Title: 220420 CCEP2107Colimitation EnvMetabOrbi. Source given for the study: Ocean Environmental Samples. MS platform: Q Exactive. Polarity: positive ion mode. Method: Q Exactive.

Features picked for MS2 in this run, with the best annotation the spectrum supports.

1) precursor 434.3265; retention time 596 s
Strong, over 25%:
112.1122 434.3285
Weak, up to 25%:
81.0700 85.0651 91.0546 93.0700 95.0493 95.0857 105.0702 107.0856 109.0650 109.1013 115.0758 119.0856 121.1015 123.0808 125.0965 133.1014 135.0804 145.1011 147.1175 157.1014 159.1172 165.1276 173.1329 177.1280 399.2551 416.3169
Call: Composition C26H44NO4+; not identified further.
Annotated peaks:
  434.3285 precursor
  416.3169 C26H42NO3+ (H2O lost)
  159.1172 C12H15+
  157.1014 C12H13+
  119.0856 C9H11+
  112.1122 C7H14N+
  109.1013 C8H13+
  109.0650 C7H9O+
  107.0856 C8H11+
  105.0702 C8H9+
  95.0857 C7H11+
  93.0700 C7H9+
  85.0651 C5H9O+
  81.0700 C6H9+

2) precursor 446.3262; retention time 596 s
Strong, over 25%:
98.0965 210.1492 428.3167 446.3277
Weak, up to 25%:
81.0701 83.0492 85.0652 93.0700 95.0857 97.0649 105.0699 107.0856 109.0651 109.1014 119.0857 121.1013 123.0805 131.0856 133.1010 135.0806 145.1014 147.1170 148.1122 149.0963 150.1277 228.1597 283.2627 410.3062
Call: Composition C27H44NO4+; not identified further.
Annotated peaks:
  446.3277 precursor
  428.3167 C27H42NO3+ (H2O lost)
  410.3062 C27H40NO2+ (2 H2O lost)
  283.2627 C18H35O2+
  228.1597 C12H22NO3+
  210.1492 C12H20NO2+
  98.0965 C6H12N+

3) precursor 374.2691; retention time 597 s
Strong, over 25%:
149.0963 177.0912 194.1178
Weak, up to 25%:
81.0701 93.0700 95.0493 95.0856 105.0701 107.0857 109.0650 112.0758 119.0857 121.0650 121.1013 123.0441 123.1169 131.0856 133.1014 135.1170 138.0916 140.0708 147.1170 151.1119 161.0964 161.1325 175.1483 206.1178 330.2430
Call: Composition C23H36NO3+; not identified further.
Annotated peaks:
  330.2430 C21H32NO2+ (C2H4O lost)
  206.1178 C12H16NO2+
  194.1178 C11H16NO2+
  177.0912 C11H13O2+
  175.1483 C13H19+
  151.1119 C10H15O+
  149.0963 C10H13O+
  140.0708 C7H10NO2+
  138.0916 C8H12NO+
  135.1170 C10H15+
  131.0856 C10H11+
  123.0441 C7H7O2+
  121.0650 C8H9O+
  119.0857 C9H11+
  112.0758 C6H10NO+
  107.0857 C8H11+
  105.0701 C8H9+
  95.0856 C7H11+
  95.0493 C6H7O+
  93.0700 C7H9+
  81.0701 C6H9+

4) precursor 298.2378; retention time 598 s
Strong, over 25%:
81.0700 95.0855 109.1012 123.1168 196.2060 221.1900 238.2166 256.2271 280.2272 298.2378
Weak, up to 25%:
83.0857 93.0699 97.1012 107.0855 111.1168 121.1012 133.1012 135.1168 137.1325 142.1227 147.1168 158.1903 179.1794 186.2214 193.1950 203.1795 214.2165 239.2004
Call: Composition C17H32NO3+; not identified further.
Annotated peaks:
  298.2378 precursor
  280.2272 C17H30NO2+ (H2O lost)
  256.2271 C15H30NO2+ (C2H2O lost)
  239.2004 C15H27O2+ (C2H5NO lost)
  238.2166 C15H28NO+ (C2H4O2 lost)
  221.1900 C15H25O+ (C2H7NO2 lost)
  214.2165 C13H28NO+ (C4H4O2 lost)
  203.1795 C15H23+ (C2H9NO3 lost)
  196.2060 C13H26N+
  179.1794 C13H23+
  147.1168 C11H15+
  137.1325 C10H17+
  123.1168 C9H15+
  111.1168 C8H15+
  109.1012 C8H13+
  97.1012 C7H13+
  95.0855 C7H11+
  83.0857 C6H11+
  81.0700 C6H9+

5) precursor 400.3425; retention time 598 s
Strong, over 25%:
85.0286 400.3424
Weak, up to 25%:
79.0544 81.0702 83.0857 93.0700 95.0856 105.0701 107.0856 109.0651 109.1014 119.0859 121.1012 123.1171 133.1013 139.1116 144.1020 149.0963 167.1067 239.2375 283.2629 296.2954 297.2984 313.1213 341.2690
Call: [M+H]+ of CAR 16:0, C23H45NO4 (rule-based lipid annotation). Branching and the place of the chain on the backbone are not determined.
Annotated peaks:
  400.3424 precursor
  341.2690 C20H37O4+ (C3H9N lost)
  149.0963 C10H13O+
  107.0856 C8H11+
  85.0286 C4H5O2+

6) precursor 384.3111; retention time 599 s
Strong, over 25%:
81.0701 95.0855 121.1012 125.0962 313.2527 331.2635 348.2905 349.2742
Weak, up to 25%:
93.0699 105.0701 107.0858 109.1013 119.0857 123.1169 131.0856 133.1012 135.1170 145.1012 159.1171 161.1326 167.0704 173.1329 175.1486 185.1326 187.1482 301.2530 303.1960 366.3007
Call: Tentative composition C22H42NO4+.
Annotated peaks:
  366.3007 C22H40NO3+ (H2O lost)
  349.2742 C22H37O3+ (H2O + NH3 lost)
  348.2905 C22H38NO2+ (2 H2O lost)
  331.2635 C22H35O2+ (2 H2O + NH3 lost)
  313.2527 C22H33O+ (H9NO3 lost)
  301.2530 C21H33O+ (CH9NO3 lost)
  187.1482 C14H19+
  185.1326 C14H17+
  175.1486 C13H19+
  173.1329 C13H17+
  167.0704 C9H11O3+
  161.1326 C12H17+
  159.1171 C12H15+
  135.1170 C10H15+
  131.0856 C10H11+
  125.0962 C8H13O+
  123.1169 C9H15+
  119.0857 C9H11+
  109.1013 C8H13+
  107.0858 C8H11+
  105.0701 C8H9+
  95.0855 C7H11+
  93.0699 C7H9+
  81.0701 C6H9+

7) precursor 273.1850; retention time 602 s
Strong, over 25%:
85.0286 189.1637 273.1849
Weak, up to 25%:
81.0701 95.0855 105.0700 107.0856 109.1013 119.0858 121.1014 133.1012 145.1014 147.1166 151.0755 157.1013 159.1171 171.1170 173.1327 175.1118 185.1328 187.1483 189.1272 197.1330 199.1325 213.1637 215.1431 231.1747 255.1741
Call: Composition C18H25O2+; not identified further.
Annotated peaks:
  273.1849 precursor
  255.1741 C18H23O+ (H2O lost)
  231.1747 C16H23O+ (C2H2O lost)
  215.1431 C15H19O+ (C3H6O lost)
  213.1637 C16H21+ (C2H4O2 lost)
  197.1330 C15H17+ (C3H8O2 lost)
  189.1637 C14H21+ (C4H4O2 lost)
  189.1272 C13H17O+ (C5H8O lost)
  187.1483 C14H19+ (C4H6O2 lost)
  185.1328 C14H17+ (C4H8O2 lost)
  175.1118 C12H15O+ (C6H10O lost)
  173.1327 C13H17+
  171.1170 C13H15+
  159.1171 C12H15+
  157.1013 C12H13+
  151.0755 C9H11O2+
  147.1166 C11H15+
  119.0858 C9H11+
  109.1013 C8H13+
  107.0856 C8H11+
  105.0700 C8H9+
  95.0855 C7H11+
  85.0286 C4H5O2+
  81.0701 C6H9+

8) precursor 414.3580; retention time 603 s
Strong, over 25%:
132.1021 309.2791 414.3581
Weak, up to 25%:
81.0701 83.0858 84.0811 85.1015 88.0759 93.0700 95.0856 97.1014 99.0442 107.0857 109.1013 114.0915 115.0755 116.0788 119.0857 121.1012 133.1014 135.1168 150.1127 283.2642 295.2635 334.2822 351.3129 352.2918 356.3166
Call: Composition C24H48NO4+; not identified further.
Annotated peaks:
  414.3581 precursor
  309.2791 C20H37O2+
  132.1021 C6H14NO2+
  114.0915 C6H12NO+
  95.0856 C7H11+
  88.0759 C4H10NO+

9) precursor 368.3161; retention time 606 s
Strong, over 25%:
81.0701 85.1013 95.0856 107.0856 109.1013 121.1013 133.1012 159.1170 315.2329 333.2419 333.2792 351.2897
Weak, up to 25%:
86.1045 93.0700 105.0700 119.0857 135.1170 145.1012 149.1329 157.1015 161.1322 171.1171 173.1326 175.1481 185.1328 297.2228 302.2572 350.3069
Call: Likely formula C22H38O3 ([M+NH4]+, ion C22H42NO3+).
Annotated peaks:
  351.2897 C22H39O3+ (NH3 lost)
  333.2792 C22H37O2+ (H2O + NH3 lost)
  185.1328 C14H17+
  175.1481 C13H19+
  173.1326 C13H17+
  171.1171 C13H15+
  161.1322 C12H17+
  159.1170 C12H15+
  157.1015 C12H13+
  149.1329 C11H17+
  135.1170 C10H15+
  119.0857 C9H11+
  109.1013 C8H13+
  107.0856 C8H11+
  105.0700 C8H9+
  95.0856 C7H11+
  93.0700 C7H9+
  85.1013 C6H13+
  81.0701 C6H9+

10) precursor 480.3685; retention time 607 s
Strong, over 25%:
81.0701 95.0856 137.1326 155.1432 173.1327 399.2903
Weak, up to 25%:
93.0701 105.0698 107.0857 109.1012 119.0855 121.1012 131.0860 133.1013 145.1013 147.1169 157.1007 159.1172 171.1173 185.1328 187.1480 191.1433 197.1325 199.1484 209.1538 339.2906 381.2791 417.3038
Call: Composition C28H50NO5+; not identified further.
Annotated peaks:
  399.2903 C26H39O3+ (C2H11NO2 lost)
  381.2791 C26H37O2+ (C2H13NO3 lost)
  339.2906 C21H39O3+
  209.1538 C13H21O2+
  199.1484 C15H19+
  197.1325 C15H17+
  191.1433 C13H19O+
  187.1480 C14H19+
  185.1328 C14H17+
  173.1327 C13H17+
  171.1173 C13H15+
  159.1172 C12H15+
  157.1007 C12H13+
  155.1432 C10H19O+
  147.1169 C11H15+
  137.1326 C10H17+
  131.0860 C10H11+
  119.0855 C9H11+
  109.1012 C8H13+
  107.0857 C8H11+
  105.0698 C8H9+
  95.0856 C7H11+
  93.0701 C7H9+
  81.0701 C6H9+

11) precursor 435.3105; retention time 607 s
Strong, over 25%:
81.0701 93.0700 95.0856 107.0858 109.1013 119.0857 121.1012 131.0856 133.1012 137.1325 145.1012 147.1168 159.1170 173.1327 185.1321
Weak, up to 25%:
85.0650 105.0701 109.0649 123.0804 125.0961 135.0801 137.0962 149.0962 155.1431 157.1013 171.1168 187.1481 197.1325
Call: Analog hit: 5-[5-(acetyloxymethyl)-1,2,4a-trimethyl-7-oxo-3,4,8,8a-tetrahydro-2H-naphthalen-1-yl]-3-methylpentanoic acid | CC(=O)OCC1=CC(=O)CC2C1(C)CCC(C)C2(C)CCC(C)CC(=O)O | [M+H]+ | delta +56.0626 | +C4H8. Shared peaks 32, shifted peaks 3. Ion C26H43O5+, neutral C26H42O5. Treat the relationship as a lead only.
Annotated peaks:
  187.1481 C14H19+
  185.1321 C14H17+
  173.1327 C13H17+
  171.1168 C13H15+
  159.1170 C12H15+
  157.1013 C12H13+
  155.1431 C10H19O+
  149.0962 C10H13O+
  147.1168 C11H15+
  137.1325 C10H17+
  131.0856 C10H11+
  123.0804 C8H11O+
  119.0857 C9H11+
  109.1013 C8H13+
  109.0649 C7H9O+
  107.0858 C8H11+
  105.0701 C8H9+
  95.0856 C7H11+
  93.0700 C7H9+
  81.0701 C6H9+

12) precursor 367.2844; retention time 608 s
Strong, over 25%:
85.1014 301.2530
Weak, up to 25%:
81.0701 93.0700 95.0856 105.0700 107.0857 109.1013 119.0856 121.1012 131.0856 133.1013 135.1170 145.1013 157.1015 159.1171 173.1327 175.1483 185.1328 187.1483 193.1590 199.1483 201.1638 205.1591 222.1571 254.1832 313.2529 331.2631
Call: Composition C22H39O4+; not identified further.
Annotated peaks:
  331.2631 C22H35O2+ (2 H2O lost)
  313.2529 C22H33O+ (3 H2O lost)
  301.2530 C21H33O+ (CH6O3 lost)
  205.1591 C14H21O+
  201.1638 C15H21+
  199.1483 C15H19+
  193.1590 C13H21O+
  187.1483 C14H19+
  185.1328 C14H17+
  175.1483 C13H19+
  173.1327 C13H17+
  159.1171 C12H15+
  157.1015 C12H13+
  135.1170 C10H15+
  131.0856 C10H11+
  119.0856 C9H11+
  109.1013 C8H13+
  107.0857 C8H11+
  105.0700 C8H9+
  95.0856 C7H11+
  93.0700 C7H9+
  85.1014 C6H13+
  81.0701 C6H9+

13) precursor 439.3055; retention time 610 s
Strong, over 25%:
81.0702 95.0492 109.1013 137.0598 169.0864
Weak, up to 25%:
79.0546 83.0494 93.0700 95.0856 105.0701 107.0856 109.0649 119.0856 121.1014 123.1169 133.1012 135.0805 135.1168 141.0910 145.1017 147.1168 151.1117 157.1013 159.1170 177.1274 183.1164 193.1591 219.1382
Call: Composition C25H43O6+; not identified further.
Annotated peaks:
  219.1382 C14H19O2+
  193.1591 C13H21O+
  183.1164 C14H15+
  177.1274 C12H17O+
  169.0864 C9H13O3+
  159.1170 C12H15+
  157.1013 C12H13+
  151.1117 C10H15O+
  147.1168 C11H15+
  141.0910 C8H13O2+
  137.0598 C8H9O2+
  135.1168 C10H15+
  123.1169 C9H15+
  119.0856 C9H11+
  109.1013 C8H13+
  109.0649 C7H9O+
  107.0856 C8H11+
  105.0701 C8H9+
  95.0856 C7H11+
  95.0492 C6H7O+
  93.0700 C7H9+
  83.0494 C5H7O+
  81.0702 C6H9+
  79.0546 C6H7+

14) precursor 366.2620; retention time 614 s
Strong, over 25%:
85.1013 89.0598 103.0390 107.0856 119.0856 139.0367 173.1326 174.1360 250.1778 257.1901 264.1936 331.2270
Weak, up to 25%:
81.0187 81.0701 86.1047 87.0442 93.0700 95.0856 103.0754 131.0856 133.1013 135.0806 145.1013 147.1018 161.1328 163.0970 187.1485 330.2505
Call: Composition C19H37NNaO4+; not identified further. Another ion of the same compound would help confirm this.
Annotated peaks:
  264.1936 C14H27NNaO2+
  257.1901 C18H25O+
  250.1778 C13H25NNaO2+
  187.1485 C14H19+
  173.1326 C13H17+
  163.0970 C7H15O4+
  161.1328 C12H17+
  147.1018 C7H15O3+
  139.0367 C5H8NaO3+
  131.0856 C10H11+
  119.0856 C9H11+
  107.0856 C8H11+
  103.0754 C5H11O2+
  103.0390 C4H7O3+
  95.0856 C7H11+
  93.0700 C7H9+
  87.0442 C4H7O2+
  85.1013 C6H13+
  81.0701 C6H9+
  81.0187 CH5O4+

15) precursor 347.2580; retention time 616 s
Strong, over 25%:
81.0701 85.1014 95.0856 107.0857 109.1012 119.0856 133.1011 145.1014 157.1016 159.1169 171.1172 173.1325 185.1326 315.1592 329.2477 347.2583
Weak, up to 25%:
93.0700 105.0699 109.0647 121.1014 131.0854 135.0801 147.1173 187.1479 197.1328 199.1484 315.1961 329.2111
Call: Composition C22H35O3+; not identified further.
Annotated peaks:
  347.2583 precursor
  329.2477 C22H33O2+ (H2O lost)
  199.1484 C15H19+
  187.1479 C14H19+
  185.1326 C14H17+
  173.1325 C13H17+
  171.1172 C13H15+
  159.1169 C12H15+
  157.1016 C12H13+
  147.1173 C11H15+
  131.0854 C10H11+
  119.0856 C9H11+
  109.1012 C8H13+
  109.0647 C7H9O+
  107.0857 C8H11+
  105.0699 C8H9+
  95.0856 C7H11+
  93.0700 C7H9+
  85.1014 C6H13+
  81.0701 C6H9+

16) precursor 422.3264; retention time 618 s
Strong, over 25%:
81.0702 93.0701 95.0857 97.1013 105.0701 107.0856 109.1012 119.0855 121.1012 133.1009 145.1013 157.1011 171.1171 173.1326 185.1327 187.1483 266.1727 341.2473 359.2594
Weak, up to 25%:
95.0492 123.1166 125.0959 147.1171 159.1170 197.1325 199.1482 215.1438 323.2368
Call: Composition C25H44NO4+; not identified further.
Annotated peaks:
  359.2594 C23H35O3+ (C2H9NO lost)
  341.2473 C23H33O2+ (C2H11NO2 lost)
  323.2368 C23H31O+ (C2H13NO3 lost)
  215.1438 C15H19O+
  199.1482 C15H19+
  197.1325 C15H17+
  187.1483 C14H19+
  185.1327 C14H17+
  173.1326 C13H17+
  171.1171 C13H15+
  159.1170 C12H15+
  157.1011 C12H13+
  147.1171 C11H15+
  125.0959 C8H13O+
  123.1166 C9H15+
  119.0855 C9H11+
  109.1012 C8H13+
  107.0856 C8H11+
  105.0701 C8H9+
  97.1013 C7H13+
  95.0857 C7H11+
  95.0492 C6H7O+
  93.0701 C7H9+
  81.0702 C6H9+

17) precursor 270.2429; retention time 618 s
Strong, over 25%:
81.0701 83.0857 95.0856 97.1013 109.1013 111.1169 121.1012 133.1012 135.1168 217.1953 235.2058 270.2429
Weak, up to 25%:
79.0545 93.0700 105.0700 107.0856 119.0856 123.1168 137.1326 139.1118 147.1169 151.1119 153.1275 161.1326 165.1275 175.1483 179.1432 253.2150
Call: Composition C16H32NO2+; not identified further.
Annotated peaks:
  270.2429 precursor
  235.2058 C16H27O+ (H2O + NH3 lost)
  217.1953 C16H25+ (2 H2O + NH3 lost)
  175.1483 C13H19+ (C3H13NO2 lost)
  153.1275 C10H17O+
  147.1169 C11H15+
  139.1118 C9H15O+
  137.1326 C10H17+
  135.1168 C10H15+
  123.1168 C9H15+
  119.0856 C9H11+
  111.1169 C8H15+
  109.1013 C8H13+
  107.0856 C8H11+
  105.0700 C8H9+
  97.1013 C7H13+
  95.0856 C7H11+
  93.0700 C7H9+
  83.0857 C6H11+
  81.0701 C6H9+
  79.0545 C6H7+

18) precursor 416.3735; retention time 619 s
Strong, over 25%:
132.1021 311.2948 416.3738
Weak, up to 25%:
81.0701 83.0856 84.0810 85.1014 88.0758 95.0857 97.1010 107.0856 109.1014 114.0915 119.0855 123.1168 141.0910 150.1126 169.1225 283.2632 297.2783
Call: Composition C24H50NO4+; not identified further. Likely class: Fatty Acyls.
Annotated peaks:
  416.3738 precursor
  311.2948 C20H39O2+
  283.2632 C18H35O2+
  150.1126 C6H16NO3+
  132.1021 C6H14NO2+
  114.0915 C6H12NO+
  88.0758 C4H10NO+

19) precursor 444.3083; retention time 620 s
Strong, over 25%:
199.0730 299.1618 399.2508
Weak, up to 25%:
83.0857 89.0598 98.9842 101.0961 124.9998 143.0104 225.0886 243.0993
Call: Composition C25H43NNaO4+; not identified further. Another ion of the same compound would help confirm this.
Annotated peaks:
  399.2508 C23H36NaO4+ (C2H7N lost)
  299.1618 C17H24NaO3+
  199.0730 C11H12NaO2+
  143.0104 C7H4NaO2+
  101.0961 C6H13O+
  83.0857 C6H11+

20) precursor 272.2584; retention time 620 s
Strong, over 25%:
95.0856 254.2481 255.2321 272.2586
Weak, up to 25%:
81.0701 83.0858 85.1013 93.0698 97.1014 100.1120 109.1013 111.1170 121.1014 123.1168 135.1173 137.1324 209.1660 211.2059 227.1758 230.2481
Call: Tentative: Myristoyl Ethanolamide (C16H33NO2, [M+H]+), C(CCCC)CCCCCCCCC(=O)NCCO, or a close isomer. The spectrum does not place double bonds or branches.
Annotated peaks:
  272.2586 precursor
  255.2321 C16H31O2+ (NH3 lost)
  254.2481 C16H32NO+ (H2O lost)
  211.2059 C14H27O+ (C2H7NO lost)
  123.1168 C9H15+
  111.1170 C8H15+
  109.1013 C8H13+
  97.1014 C7H13+
  95.0856 C7H11+
  85.1013 C6H13+
  83.0858 C6H11+
  81.0701 C6H9+

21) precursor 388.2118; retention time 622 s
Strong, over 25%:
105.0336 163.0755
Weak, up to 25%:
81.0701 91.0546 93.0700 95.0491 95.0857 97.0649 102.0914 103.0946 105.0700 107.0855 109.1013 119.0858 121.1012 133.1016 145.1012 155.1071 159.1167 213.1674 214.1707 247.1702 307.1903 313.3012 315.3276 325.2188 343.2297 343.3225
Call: Composition C22H30NO5+; not identified further.
Annotated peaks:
  163.0755 C10H11O2+
  105.0336 C7H5O+
  95.0857 C7H11+
  81.0701 C6H9+

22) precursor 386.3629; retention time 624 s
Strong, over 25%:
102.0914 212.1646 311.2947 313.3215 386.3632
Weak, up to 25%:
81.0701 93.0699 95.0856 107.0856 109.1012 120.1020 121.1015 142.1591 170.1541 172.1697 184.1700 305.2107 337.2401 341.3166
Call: Composition C23H48NO3+; not identified further.
Annotated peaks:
  386.3632 precursor
  311.2947 C20H39O2+ (C3H9NO lost)
  212.1646 C12H22NO2+
  172.1697 C10H22NO+
  170.1541 C10H20NO+
  142.1591 C9H20N+
  120.1020 C5H14NO2+
  102.0914 C5H12NO+
Ranked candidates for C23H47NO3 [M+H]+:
  0.11 2-[2-hydroxyethyl(methyl)amino]ethyl octadecanoate, CCCCCCCCCCCCCCCCCC(=O)OCCN(C)CCO
  0.89 other
